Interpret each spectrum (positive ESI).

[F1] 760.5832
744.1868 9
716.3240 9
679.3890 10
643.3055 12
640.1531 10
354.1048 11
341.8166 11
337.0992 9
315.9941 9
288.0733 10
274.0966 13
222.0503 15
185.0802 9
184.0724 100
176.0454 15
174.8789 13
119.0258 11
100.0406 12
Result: Lipid: PC 34:1 (C42H82NO8P, [M+H]+). Only the total of carbons and double bonds is known. RT = 6.2 min.
Annotated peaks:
  185.0802 = C9H13O4+
  274.0966 = C12H19O5P+•

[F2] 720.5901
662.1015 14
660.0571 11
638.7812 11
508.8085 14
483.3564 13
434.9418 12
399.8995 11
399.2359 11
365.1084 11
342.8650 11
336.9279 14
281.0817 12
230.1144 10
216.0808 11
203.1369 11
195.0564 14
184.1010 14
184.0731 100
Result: Level 3: PC O-32:0 | C40H82NO7P | [M+H]+. Only the total of carbons and double bonds is known. RT = 6.2 min.
Annotated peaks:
  230.1144 = C7H21NO5P+

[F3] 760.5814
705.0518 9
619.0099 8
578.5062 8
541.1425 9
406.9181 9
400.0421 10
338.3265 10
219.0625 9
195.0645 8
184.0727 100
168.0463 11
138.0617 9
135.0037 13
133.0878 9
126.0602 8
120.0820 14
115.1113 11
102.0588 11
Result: PC 34:1, C42H82NO8P, [M+H]+; phosphatidylcholine by its class-specific fragments. RT = 6.6 min.
Annotated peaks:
  115.1113 = C7H15O+
  195.0645 = C10H11O4+
  219.0625 = C5H16O7P+

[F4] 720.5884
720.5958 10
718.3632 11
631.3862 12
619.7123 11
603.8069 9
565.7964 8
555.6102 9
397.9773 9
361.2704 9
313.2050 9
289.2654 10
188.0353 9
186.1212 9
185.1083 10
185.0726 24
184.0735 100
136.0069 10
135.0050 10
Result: Lipid: PC O-32:0 (C40H82NO7P, [M+H]+). Only the total of carbons and double bonds is known. RT = 6.6 min

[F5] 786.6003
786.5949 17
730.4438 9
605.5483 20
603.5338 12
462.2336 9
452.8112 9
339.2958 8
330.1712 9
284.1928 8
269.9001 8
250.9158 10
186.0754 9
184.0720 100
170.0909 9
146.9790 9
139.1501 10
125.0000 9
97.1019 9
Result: The ion is C44H85NO8P+. Likely class: Glycerophospholipids. (p = 0.95). RT = 6.9 min.
Annotated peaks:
  97.1019 = C7H13+
  125.0000 = C2H6O4P+
  330.1712 = C19H24NO4+
  603.5338 = C39H71O4+ (loss of C5H14NO4P)
  605.5483 = C39H73O4+ (loss of C5H12NO4P)
  786.5949 = C44H85NO8P+ precursor

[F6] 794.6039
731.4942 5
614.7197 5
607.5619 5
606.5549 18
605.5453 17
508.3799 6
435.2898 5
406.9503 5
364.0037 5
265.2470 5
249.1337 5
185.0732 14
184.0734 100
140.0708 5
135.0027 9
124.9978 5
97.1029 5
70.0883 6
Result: [M+H]+ of PC O-38:5, C46H84NO7P (rule-based lipid annotation). RT = 7.5 min.
Annotated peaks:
  140.0708 = C7H10NO2+
  606.5549 = C35H77NO4P+ (loss of C11H8O3)

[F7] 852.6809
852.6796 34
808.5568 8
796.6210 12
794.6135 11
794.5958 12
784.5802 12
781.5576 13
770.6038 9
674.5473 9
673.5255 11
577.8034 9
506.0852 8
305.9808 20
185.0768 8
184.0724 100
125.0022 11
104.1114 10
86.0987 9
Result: Level 3: PC O-42:4 | C50H94NO7P | [M+H]+. RT = 10.0 min.
Annotated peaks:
  674.5473 = C38H77NO6P+ (loss of C12H18O)
  770.6038 = C44H85NO7P+ (loss of C6H10)
  794.6135 = C47H87O7P+•
  796.6210 = C46H87NO7P+ (loss of C4H8)
  852.6796 = C50H95NO7P+ precursor

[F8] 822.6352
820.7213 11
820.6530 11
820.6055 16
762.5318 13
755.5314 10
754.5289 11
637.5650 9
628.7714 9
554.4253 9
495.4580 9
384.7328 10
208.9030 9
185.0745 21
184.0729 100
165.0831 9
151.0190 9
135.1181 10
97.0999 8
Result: Lipid: PC O-40:5 (C48H88NO7P, [M+H]+). RT = 10.3 min.
Annotated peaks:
  495.4580 = C35H59O+
  637.5650 = C40H78O3P+ (loss of C8H11NO4)

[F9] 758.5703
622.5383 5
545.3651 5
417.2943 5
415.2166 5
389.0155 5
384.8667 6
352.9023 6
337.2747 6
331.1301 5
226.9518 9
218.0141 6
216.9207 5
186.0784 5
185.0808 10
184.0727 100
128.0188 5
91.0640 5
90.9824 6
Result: [M+H]+ of PC 34:2, C42H80NO8P (rule-based lipid annotation). Sum composition; the individual chains are not resolved. RT = 11.8 min.
Annotated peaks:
  185.0808 = C9H13O4+
  331.1301 = C15H24O6P+
  337.2747 = C21H37O3+
  622.5383 = C38H72NO5+ (loss of C4H9O3P)

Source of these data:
Instrument: maXis
This injection: run type: pooled QC; method: C18 reversed-phase, positive ESI, maXis qTOF
Title: Cross Sectional CF Sputum Samples
Keywords: cystic fibrosis, sputum
